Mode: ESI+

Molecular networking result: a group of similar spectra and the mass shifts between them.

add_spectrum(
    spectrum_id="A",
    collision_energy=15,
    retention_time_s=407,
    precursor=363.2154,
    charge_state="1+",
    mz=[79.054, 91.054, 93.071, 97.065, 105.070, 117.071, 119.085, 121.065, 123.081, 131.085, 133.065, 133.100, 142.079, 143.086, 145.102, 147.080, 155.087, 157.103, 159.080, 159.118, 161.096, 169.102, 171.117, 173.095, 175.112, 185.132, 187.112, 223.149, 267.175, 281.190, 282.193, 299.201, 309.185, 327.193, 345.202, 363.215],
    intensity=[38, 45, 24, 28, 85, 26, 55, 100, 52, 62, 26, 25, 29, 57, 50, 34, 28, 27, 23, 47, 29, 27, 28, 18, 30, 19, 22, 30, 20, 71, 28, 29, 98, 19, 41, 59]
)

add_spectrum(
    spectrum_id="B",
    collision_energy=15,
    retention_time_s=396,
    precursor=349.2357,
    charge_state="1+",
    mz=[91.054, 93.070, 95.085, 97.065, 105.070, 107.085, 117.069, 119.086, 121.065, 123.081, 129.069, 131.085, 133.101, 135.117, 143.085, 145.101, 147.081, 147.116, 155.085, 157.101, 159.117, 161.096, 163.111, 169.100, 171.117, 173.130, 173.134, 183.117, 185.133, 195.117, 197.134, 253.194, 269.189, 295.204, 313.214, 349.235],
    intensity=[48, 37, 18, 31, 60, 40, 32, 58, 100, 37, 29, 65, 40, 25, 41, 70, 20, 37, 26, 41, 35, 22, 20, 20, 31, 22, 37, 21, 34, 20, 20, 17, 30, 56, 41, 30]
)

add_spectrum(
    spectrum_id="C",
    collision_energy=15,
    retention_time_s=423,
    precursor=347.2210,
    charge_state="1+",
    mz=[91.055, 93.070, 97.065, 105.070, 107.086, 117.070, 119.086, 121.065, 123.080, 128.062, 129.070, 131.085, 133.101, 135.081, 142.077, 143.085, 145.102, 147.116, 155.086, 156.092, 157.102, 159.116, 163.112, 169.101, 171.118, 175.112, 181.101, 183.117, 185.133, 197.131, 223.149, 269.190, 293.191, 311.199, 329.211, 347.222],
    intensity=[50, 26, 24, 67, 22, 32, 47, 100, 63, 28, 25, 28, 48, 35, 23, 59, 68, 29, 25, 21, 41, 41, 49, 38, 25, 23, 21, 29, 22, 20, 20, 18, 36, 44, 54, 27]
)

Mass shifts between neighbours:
C to B: +2.015, +H2
C to A: +15.994, +O

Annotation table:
C: Corticosterone, C21H30O4, [M+H]+, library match (level 2). SMILES CC12CCC(=O)C=C1CCC1C2C(O)CC2(C)C(C(=O)CO)CCC12
B: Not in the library, but it fragments like Hydrocortisone (CC12CCC(=O)C=C1CCC1C2C(O)CC2(C)C1CCC2(O)C(=O)CO) offset by -13.9793 = +H2 -O. Formula C21H32O4, [M+H]+. Likely change: a carbonyl reduced to CH2. The link is tentative.
A: Main product ions: 143.086 C11H11+, 131.085 C10H11+, 121.065 C8H9O+, 105.070 C8H9+. Formula C21H30O5, ion [M+H]+. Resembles Hydrocortisone (CC12CCC(=O)C=C1CCC1C2C(O)CC2(C)C1CCC2(O)C(=O)CO) but not peak for peak; possibly an isomer.
